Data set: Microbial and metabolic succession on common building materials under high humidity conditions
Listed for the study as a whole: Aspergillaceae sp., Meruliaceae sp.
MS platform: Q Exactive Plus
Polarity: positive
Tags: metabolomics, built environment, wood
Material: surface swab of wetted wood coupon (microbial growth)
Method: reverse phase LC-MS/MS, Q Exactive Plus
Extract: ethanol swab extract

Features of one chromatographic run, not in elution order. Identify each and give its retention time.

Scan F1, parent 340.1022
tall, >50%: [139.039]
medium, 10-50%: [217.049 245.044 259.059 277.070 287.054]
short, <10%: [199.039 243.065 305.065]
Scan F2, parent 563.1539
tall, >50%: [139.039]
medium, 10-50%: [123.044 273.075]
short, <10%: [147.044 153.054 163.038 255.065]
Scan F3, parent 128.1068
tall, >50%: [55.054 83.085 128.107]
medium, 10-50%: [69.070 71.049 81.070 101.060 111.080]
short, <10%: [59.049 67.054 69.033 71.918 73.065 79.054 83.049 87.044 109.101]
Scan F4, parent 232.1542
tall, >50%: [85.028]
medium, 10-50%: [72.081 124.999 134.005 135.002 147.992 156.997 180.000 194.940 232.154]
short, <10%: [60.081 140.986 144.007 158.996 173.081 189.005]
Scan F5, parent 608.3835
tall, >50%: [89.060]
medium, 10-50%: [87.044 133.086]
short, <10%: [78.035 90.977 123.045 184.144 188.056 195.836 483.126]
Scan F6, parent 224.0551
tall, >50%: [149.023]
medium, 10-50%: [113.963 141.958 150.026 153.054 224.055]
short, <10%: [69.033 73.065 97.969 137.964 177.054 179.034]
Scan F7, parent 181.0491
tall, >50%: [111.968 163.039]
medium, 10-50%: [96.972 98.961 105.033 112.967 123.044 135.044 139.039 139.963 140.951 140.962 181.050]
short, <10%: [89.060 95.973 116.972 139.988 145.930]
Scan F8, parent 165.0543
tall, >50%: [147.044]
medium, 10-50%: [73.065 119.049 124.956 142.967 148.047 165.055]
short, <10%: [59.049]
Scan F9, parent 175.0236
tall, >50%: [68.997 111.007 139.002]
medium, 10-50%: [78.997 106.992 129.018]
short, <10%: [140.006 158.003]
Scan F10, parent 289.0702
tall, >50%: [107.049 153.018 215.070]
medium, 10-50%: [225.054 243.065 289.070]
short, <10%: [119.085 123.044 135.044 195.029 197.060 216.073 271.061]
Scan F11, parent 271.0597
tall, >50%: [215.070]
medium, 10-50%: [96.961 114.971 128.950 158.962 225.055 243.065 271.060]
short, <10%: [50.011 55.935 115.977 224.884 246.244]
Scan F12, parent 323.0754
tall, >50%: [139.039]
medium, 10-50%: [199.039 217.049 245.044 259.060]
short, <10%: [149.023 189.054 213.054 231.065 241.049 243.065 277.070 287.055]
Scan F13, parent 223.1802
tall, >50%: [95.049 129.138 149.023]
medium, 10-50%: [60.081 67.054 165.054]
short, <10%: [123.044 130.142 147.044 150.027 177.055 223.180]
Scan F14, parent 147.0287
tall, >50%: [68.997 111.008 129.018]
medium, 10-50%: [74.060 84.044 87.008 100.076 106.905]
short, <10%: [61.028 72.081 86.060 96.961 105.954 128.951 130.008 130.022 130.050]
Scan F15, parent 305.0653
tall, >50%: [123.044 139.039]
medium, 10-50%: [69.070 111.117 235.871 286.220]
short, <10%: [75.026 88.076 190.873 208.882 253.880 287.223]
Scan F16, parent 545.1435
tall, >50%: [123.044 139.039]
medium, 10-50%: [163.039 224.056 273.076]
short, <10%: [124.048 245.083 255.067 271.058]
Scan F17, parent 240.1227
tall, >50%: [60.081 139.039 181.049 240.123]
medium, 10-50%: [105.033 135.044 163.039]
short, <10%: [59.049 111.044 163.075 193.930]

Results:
F1 (340.1022): Fragments: 287.054 C15H11O6+, 277.070 C14H13O6+, 259.059 C14H11O5+, 245.044 C13H9O5+, 217.049 C12H9O4+, 139.039 C7H7O3+. Likely formula C15H14O8 ([M+NH4]+, ion C15H18NO8+). Likely class: Benzopyrans. Eluted at 6.9 min.
Structure candidates for C15H14O8 [M+NH4]+, most likely first: 0.29 O=C(O)CC1OC(=O)C=C1C1Oc2cc(O)cc(O)c2CC1O; 0.05 O=C(O)CC12OC(=O)CC1OC1Cc3c(O)cc(O)cc3OC12; 0.04 O=C1C=C(C2Oc3cc(O)cc(O)c3CC2O)CC(C(=O)O)O1; 0.62 something else
F2 (563.1539): Fragments: 273.075 C15H13O5+, 147.044 C9H7O2+, 139.039 C7H7O3+, 123.044 C7H7O2+. The ion is C30H27O11+. Eluted at 7.6 min.
F3 (128.1068): Assigned ions: 83.085 C6H11+, 69.070 C5H9+, 55.054 C4H7+. The ion is C7H14NO+. Eluted at 7.5 min.
F4 (232.1542): CAR 4:0, C11H21NO4, [M+H]+; acylcarnitine by its class-specific fragments. Eluted at 1.8 min.
F5 (608.3835): Best structure, with high confidence: HO-PEG13-OH, OCCOCCOCCOCCOCCOCCOCCOCCOCCOCCOCCOCCOCCO (C26H54O14, [M+NH4]+). Eluted at 8.1 min.
Structure candidates for C26H54O14 [M+NH4]+, most likely first: 0.93 HO-PEG13-OH, OCCOCCOCCOCCOCCOCCOCCOCCOCCOCCOCCOCCOCCO; 0.07 something else
F6 (224.0551): The ion is C10H10NO5+. Eluted at 8.2 min.
F7 (181.0491): Peaks explained: 163.039 C9H7O3+, 139.039 C7H7O3+, 135.044 C8H7O2+, 123.044 C7H7O2+, 105.033 C7H5O+. Likely formula C9H8O4 ([M+H]+, ion C9H9O4+). Eluted at 7.6 min.
F8 (165.0543): Main product ions: 147.044 C9H7O2+, 119.049 C8H7O+. The ion is C9H9O3+. Eluted at 7.6 min.
F9 (175.0236): The ion is C6H7O6+. Likely class: Carboxylic acids and derivatives. Eluted at 1.9 min.
F10 (289.0702): C15H12O6, seen as [M+H]+. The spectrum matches Dihydrokaempferol, O=C1c2c(O)cc(O)cc2OC(c2ccc(O)cc2)C1O (MSI level 2). Eluted at 8.6 min.
F11 (271.0597): The ion is C15H11O5+. Eluted at 8.5 min.
F12 (323.0754): Peaks explained: 245.044 C13H9O5+, 217.049 C12H9O4+, 199.039 C12H7O3+, 139.039 C7H7O3+. Likely formula C15H14O8 ([M+H]+, ion C15H15O8+). Likely class: Benzopyrans. Eluted at 6.9 min.
Structure candidates for C15H14O8 [M+H]+, most likely first: 0.20 O=C(O)CC1OC(=O)C=C1C1Oc2cc(O)cc(O)c2CC1O; 0.10 O=C(O)CC12OC(=O)CC1OC1Cc3c(O)cc(O)cc3OC12; 0.04 O=C1C=C(C2Oc3cc(O)cc(O)c3CC2O)CC(C(=O)O)O1; 0.66 something else
F13 (223.1802): Likely formula C13H22N2O ([M+H]+, ion C13H23N2O+). Eluted at 1.9 min.
Structure candidates for C13H22N2O [M+H]+, most likely first: 0.28 Nigragillin, CC=CC=CC(=O)N1CC(C)N(C)CC1C; 0.10 1-(2,4,6-trimethylpiperazin-1-yl)hexa-2,4-dien-1-one, CC=CC=CC(=O)N1C(C)CN(C)CC1C; 0.62 something else
F14 (147.0287): The ion is C5H7O5+. May be an in-source fragment. Eluted at 1.8 min.
F15 (305.0653): The ion is C15H13O7+. This ion alone may not settle the call. Eluted at 6.4 min.
F16 (545.1435): The ion is C30H25O10+. Eluted at 7.5 min.
F17 (240.1227): The ion is C12H18NO4+. Eluted at 1.8 min.
Structure candidates for C12H17NO4 [M]+, most likely first: 0.40 3-(3,4-dihydroxyphenyl)-2-(trimethylazaniumyl)propanoate, C[N+](C)(C)C(Cc1ccc(O)c(O)c1)C(=O)[O-]; 0.60 something else
